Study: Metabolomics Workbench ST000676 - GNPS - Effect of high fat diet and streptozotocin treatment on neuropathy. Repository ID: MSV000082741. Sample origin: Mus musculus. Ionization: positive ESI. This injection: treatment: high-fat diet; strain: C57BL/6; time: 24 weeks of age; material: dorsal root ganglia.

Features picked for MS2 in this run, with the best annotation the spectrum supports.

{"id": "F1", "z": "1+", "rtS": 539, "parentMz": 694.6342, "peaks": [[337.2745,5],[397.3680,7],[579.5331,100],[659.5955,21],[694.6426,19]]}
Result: Likely formula C43H80O5 ([M+NH4]+, ion C43H84NO5+). Confidence 0.97.
Peak assignments: 337.2745 C21H37O3+ | 397.3680 C25H49O3+ | 579.5331 C37H71O4+ | 659.5955 C43H79O4+ (H2O + NH3 lost)

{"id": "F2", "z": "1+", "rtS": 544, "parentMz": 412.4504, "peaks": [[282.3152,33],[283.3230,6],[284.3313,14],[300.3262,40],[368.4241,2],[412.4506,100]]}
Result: Likely formula C27H58NO ([M]+, ion C27H58NO+). Likely class: Organonitrogen compounds. Confidence 0.92.
Peak assignments: 282.3152 C19H40N+ | 284.3313 C19H42N+ | 300.3262 C19H42NO+ | 368.4241 C25H54N+ (C2H4O lost) | 412.4506 C27H58NO+ (precursor)

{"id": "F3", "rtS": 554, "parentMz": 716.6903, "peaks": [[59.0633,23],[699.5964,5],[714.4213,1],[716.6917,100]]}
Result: Unknown.

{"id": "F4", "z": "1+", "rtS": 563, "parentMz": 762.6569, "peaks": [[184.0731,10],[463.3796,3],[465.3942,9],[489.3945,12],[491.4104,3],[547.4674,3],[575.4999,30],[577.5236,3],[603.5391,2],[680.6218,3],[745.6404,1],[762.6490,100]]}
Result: [M+NH4]+ of TG 44:3, C47H84O6 (rule-based lipid annotation).
Peak assignments: 463.3796 C29H51O4+ | 465.3942 C29H53O4+ | 489.3945 C31H53O4+ | 491.4104 C31H55O4+ | 575.4999 C37H67O4+ | 680.6218 C42H82NO5+ (C5H6O lost)

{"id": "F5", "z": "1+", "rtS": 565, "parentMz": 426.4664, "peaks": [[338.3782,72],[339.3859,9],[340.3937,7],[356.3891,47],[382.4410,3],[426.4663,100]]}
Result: Ion formula C28H60NO+; adduct and structure open. Likely class: Organonitrogen compounds. Confidence 0.98.
Peak assignments: 338.3782 C23H48N+ (C5H12O lost) | 340.3937 C23H50N+ (C5H10O lost) | 356.3891 C23H50NO+ (C5H10 lost) | 382.4410 C26H56N+ (C2H4O lost) | 426.4663 C28H60NO+ (precursor)

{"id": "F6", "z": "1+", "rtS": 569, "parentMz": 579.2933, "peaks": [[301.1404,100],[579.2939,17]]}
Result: Ion formula C32H44NaO8+; adduct and structure open. Confidence 0.90.
Peak assignments: 301.1404 C16H22NaO4+ | 579.2939 C32H44NaO8+ (precursor)

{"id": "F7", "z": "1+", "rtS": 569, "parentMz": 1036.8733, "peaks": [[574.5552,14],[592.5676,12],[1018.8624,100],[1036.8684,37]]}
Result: Likely formula C62H117NO10 ([M+H]+, ion C62H118NO10+). Confidence 0.98.
Peak assignments: 574.5552 C38H72NO2+ | 592.5676 C38H74NO3+ | 1018.8624 C62H116NO9+ (H2O lost) | 1036.8684 C62H118NO10+ (precursor)
Chance of each structure for C62H117NO10 [M+H]+: CCCCCCC=CCCCCCCCCCC(=O)OC1C(OCC(NC(=O)C(O)CCCCCCCCCCCCCCCCCC)C(O)C=CCCCCCCCCCCCCC)OC(CO)C(O)C1O 30% | CCCCCCC=CCCCCCCCCCC(=O)OC1C(OCC(NC(=O)C(O)CCCCCCCCCCCCCCCCCCCC)C(O)C=CCCCCCCCCCCC)OC(CO)C(O)C1O 5% | none of these 65%

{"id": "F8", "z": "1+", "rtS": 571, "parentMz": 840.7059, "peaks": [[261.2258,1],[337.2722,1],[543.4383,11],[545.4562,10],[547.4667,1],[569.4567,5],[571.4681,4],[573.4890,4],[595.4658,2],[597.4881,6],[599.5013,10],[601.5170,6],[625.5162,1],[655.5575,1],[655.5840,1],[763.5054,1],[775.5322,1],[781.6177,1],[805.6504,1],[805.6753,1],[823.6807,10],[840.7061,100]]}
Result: [M+NH4]+ of TG 50:6, C53H90O6 (rule-based lipid annotation).
Peak assignments: 337.2722 C21H37O3+ | 543.4383 C35H59O4+ | 545.4562 C35H61O4+ | 569.4567 C37H61O4+ | 571.4681 C37H63O4+ | 573.4890 C37H65O4+ | 597.4881 C39H65O4+ | 599.5013 C39H67O4+ | 601.5170 C39H69O4+ | 625.5162 C41H69O4+ | 655.5840 C40H79O6+ | 823.6807 C53H91O6+ (NH3 lost) | 840.7061 C53H94NO6+ (precursor)

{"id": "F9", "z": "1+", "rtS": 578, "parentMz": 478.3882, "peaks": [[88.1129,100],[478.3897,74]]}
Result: Tentative composition C29H52NO4+. Likely class: Steroids and steroid derivatives. Confidence 0.57.
Peak assignments: 88.1129 C5H14N+ | 478.3897 C29H52NO4+ (precursor)

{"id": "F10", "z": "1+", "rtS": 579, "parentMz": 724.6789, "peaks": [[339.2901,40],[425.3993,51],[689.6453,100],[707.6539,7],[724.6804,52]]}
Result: Likely formula C45H86O5 ([M+NH4]+, ion C45H90NO5+). Likely class: Glycerolipids. Confidence 1.00.
Peak assignments: 339.2901 C21H39O3+ | 425.3993 C27H53O3+ | 689.6453 C45H85O4+ (H2O + NH3 lost) | 707.6539 C45H87O5+ (NH3 lost) | 724.6804 C45H90NO5+ (precursor)

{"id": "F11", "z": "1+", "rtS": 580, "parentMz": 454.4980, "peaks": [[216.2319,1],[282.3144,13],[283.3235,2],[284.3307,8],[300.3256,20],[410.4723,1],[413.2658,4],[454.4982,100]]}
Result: Likely formula C30H64NO ([M]+, ion C30H64NO+). Confidence 0.78.
Peak assignments: 216.2319 C13H30NO+ | 282.3144 C19H40N+ | 284.3307 C19H42N+ | 300.3256 C19H42NO+ | 410.4723 C28H60N+ (C2H4O lost) | 454.4982 C30H64NO+ (precursor)

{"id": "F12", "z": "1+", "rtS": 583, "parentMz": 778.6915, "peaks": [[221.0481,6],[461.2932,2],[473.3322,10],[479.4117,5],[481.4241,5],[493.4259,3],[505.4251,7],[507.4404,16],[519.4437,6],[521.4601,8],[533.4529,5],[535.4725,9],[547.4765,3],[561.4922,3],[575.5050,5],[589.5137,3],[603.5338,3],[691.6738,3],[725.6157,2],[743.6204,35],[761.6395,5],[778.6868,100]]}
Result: Level 3: TG 45:2 | C48H88O6 | [M+NH4]+.
Peak assignments: 481.4241 C30H57O4+ | 493.4259 C31H57O4+ | 505.4251 C32H57O4+ | 507.4404 C32H59O4+ | 533.4529 C34H61O4+ | 535.4725 C34H63O4+ | 575.5050 C37H67O4+ | 603.5338 C39H71O4+ | 778.6868 C48H92NO6+ (precursor)

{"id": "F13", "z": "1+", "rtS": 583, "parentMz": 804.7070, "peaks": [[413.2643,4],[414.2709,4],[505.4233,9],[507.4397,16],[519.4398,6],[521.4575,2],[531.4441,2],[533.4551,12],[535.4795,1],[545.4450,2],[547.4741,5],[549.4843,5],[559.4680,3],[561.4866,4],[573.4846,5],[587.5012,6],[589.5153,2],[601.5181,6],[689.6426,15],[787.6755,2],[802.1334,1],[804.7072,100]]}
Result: triacylglycerol; TG 47:3; C50H90O6; [M+NH4]+.
Peak assignments: 505.4233 C32H57O4+ | 507.4397 C32H59O4+ | 519.4398 C33H59O4+ | 521.4575 C33H61O4+ | 533.4551 C34H61O4+ | 545.4450 C34H59NO4+• | 547.4741 C35H63O4+ | 549.4843 C35H65O4+ | 561.4866 C36H65O4+ | 573.4846 C37H65O4+ | 587.5012 C38H67O4+ | 589.5153 C38H69O4+ | 601.5181 C39H69O4+ | 689.6426 C45H85O4+ | 787.6755 C50H91O6+ (NH3 lost) | 804.7072 C50H94NO6+ (precursor)

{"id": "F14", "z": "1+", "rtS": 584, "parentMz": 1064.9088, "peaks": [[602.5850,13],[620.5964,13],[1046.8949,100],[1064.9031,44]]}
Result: Likely formula C64H121NO10 ([M+H]+, ion C64H122NO10+). Likely class: Sphingolipids. Confidence 0.98.
Peak assignments: 602.5850 C40H76NO2+ | 620.5964 C40H78NO3+ | 1046.8949 C64H120NO9+ (H2O lost) | 1064.9031 C64H122NO10+ (precursor)
Chance of each structure for C64H121NO10 [M+H]+: CCCCCCC=CCCCCCCCCCC(=O)OC1C(OCC(NC(=O)C(O)CCCCCCCCCCCCCCCCCCCC)C(O)C=CCCCCCCCCCCCCC)OC(CO)C(O)C1O 29% | none of these 71%

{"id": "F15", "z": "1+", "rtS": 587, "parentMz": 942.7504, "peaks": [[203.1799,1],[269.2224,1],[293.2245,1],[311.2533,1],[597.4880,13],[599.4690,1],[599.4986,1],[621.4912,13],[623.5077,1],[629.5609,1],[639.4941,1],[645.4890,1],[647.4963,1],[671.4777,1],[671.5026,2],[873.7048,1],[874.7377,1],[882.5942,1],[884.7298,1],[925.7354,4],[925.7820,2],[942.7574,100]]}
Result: Ion formula C61H100NO6+; adduct and structure open. Likely class: Glycerolipids. Confidence 0.99.
Peak assignments: 203.1799 C15H23+ | 293.2245 C22H29+ | 597.4880 C39H65O4+ | 621.4912 C44H63NO+• | 639.4941 C41H67O5+ | 645.4890 C43H65O4+ | 671.5026 C45H67O4+ | 942.7574 C61H100NO6+ (precursor)

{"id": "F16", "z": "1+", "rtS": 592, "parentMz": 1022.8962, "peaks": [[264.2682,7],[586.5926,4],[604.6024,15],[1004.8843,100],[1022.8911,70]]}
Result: Likely formula C62H119NO9 ([M+H]+, ion C62H120NO9+). Likely class: Sphingolipids. Confidence 0.96.
Peak assignments: 264.2682 C18H34N+ | 586.5926 C40H76NO+ | 604.6024 C40H78NO2+ | 1004.8843 C62H118NO8+ (H2O lost) | 1022.8911 C62H120NO9+ (precursor)
Chance of each structure for C62H119NO9 [M+H]+: CCCCCCCCCCCCCC=CC(O)C(COC1OC(CO)C(O)C(O)C1OC(=O)CCCCCCCCCCCCCCC)NC(=O)CCCCCCCCCCCCCCCCCCCCC (in silico) 20% | CCCCCCCCCCCCCC=CC(O)C(COC1OC(COC(=O)CCCCCCCCCCCCCCC)C(O)C(O)C1O)NC(=O)CCCCCCCCCCCCCCCCCCCCC (in silico) 4% | none of these 76%

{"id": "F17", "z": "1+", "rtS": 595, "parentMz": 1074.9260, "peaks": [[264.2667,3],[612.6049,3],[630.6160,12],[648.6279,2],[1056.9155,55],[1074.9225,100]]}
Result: Likely formula C66H123NO9 ([M+H]+, ion C66H124NO9+). Confidence 0.96.
Peak assignments: 612.6049 C42H78NO+ | 630.6160 C42H80NO2+ | 648.6279 C42H82NO3+ | 1056.9155 C66H122NO8+ (H2O lost) | 1074.9225 C66H124NO9+ (precursor)
Chance of each structure for C66H123NO9 [M+H]+: CCCCCCC=CCCCCCCCCCC(=O)OC1C(OCC(NC(=O)CCCCCCCCCCCCCC=CCCCCCCCC)C(O)C=CCCCCCCCCCCCCC)OC(CO)C(O)C1O (in silico) 17% | none of these 83%

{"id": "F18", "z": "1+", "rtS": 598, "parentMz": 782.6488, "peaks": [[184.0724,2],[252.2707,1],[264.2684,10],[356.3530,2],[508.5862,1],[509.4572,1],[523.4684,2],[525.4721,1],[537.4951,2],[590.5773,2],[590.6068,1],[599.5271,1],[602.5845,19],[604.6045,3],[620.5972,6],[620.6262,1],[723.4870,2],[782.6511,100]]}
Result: Lipid: HexCer 18:1;O2/22:1 (C46H87NO8, [M+H]+).
Peak assignments: 264.2684 C18H34N+ | 356.3530 C22H46NO2+ | 509.4572 C32H61O4+ | 523.4684 C33H63O4+ | 599.5271 C36H71O6+ | 602.5845 C40H76NO2+ | 604.6045 C40H78NO2+ | 620.5972 C40H78NO3+ | 782.6511 C46H88NO8+ (precursor)

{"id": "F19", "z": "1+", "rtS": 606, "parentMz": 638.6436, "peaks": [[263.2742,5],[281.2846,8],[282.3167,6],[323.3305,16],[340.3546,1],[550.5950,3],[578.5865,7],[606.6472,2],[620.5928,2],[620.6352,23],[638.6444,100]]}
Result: Likely formula C41H83NO3 ([M+H]+, ion C41H84NO3+). Confidence 0.96.
Peak assignments: 263.2742 C19H35+ | 281.2846 C19H37O+ | 282.3167 C19H40N+ | 323.3305 C22H43O+ | 578.5865 C38H76NO2+ (C3H8O lost) | 620.6352 C41H82NO2+ (H2O lost) | 638.6444 C41H84NO3+ (precursor)

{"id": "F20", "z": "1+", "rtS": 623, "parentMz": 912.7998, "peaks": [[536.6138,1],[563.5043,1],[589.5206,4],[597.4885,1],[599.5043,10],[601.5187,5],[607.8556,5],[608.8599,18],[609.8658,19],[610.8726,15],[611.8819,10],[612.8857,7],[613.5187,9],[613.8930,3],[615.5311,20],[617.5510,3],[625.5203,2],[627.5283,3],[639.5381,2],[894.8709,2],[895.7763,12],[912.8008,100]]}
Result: triacylglycerol; TG 55:5; C58H102O6; [M+NH4]+.
Peak assignments: 536.6138 C37H78N+ | 563.5043 C36H67O4+ | 589.5206 C38H69O4+ | 597.4885 C39H65O4+ | 599.5043 C39H67O4+ | 601.5187 C39H69O4+ | 613.5187 C40H69O4+ | 615.5311 C40H71O4+ | 617.5510 C40H73O4+ | 625.5203 C41H69O4+ | 895.7763 C58H103O6+ (NH3 lost) | 912.8008 C58H106NO6+ (precursor)

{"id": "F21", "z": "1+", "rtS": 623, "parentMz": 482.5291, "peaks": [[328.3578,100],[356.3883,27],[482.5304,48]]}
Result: Ion formula C32H68NO+; adduct and structure open. Confidence 0.99.
Peak assignments: 328.3578 C21H46NO+ | 356.3883 C23H50NO+ | 482.5304 C32H68NO+ (precursor)

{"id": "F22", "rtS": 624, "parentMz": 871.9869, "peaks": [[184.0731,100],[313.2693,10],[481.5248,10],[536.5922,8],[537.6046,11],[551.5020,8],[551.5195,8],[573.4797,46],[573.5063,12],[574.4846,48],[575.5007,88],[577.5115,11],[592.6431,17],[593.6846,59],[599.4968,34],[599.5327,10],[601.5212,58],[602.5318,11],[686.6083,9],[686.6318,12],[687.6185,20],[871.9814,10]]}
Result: No confident match or formula.

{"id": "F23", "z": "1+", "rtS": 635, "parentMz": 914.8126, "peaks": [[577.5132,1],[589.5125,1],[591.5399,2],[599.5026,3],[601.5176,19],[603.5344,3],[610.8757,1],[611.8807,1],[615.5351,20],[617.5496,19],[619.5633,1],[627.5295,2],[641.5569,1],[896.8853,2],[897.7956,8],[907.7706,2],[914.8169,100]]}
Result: triacylglycerol; TG 55:4; C58H104O6; [M+NH4]+.
Peak assignments: 599.5026 C39H67O4+ | 601.5176 C39H69O4+ | 603.5344 C39H71O4+ | 615.5351 C40H71O4+ | 617.5496 C40H73O4+ | 619.5633 C40H75O4+ | 914.8169 C58H108NO6+ (precursor)

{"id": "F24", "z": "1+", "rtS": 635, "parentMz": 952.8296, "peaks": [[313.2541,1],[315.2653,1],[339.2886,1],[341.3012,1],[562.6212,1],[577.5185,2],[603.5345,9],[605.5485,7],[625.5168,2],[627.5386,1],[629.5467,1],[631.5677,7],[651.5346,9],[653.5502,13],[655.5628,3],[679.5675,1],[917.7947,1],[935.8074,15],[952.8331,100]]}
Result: Ion formula C61H110NO6+; adduct and structure open. Likely class: Glycerolipids. Confidence 1.00.
Peak assignments: 339.2886 C21H39O3+ | 577.5185 C37H69O4+ | 603.5345 C39H71O4+ | 605.5485 C39H73O4+ | 625.5168 C41H69O4+ | 629.5467 C41H73O4+ | 651.5346 C43H71O4+ | 653.5502 C43H73O4+ | 655.5628 C43H75O4+ | 679.5675 C45H75O4+ | 917.7947 C61H105O5+ (H2O + NH3 lost) | 935.8074 C61H107O6+ (NH3 lost) | 952.8331 C61H110NO6+ (precursor)

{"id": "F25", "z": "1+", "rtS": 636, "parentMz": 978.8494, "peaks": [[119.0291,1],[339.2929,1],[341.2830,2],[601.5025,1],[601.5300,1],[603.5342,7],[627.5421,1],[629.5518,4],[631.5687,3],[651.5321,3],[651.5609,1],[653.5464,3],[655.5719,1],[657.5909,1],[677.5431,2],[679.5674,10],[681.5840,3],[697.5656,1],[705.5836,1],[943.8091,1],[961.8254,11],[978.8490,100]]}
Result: Ion formula C63H112NO6+; adduct and structure open. Likely class: Glycerolipids. Confidence 0.98.
Peak assignments: 341.2830 C24H37O+ | 603.5342 C39H71O4+ | 651.5321 C43H71O4+ | 653.5464 C43H73O4+ | 679.5674 C45H75O4+ | 681.5840 C45H77O4+ | 705.5836 C47H77O4+ | 943.8091 C63H107O5+ (H2O + NH3 lost) | 961.8254 C63H109O6+ (NH3 lost) | 978.8490 C63H112NO6+ (precursor)
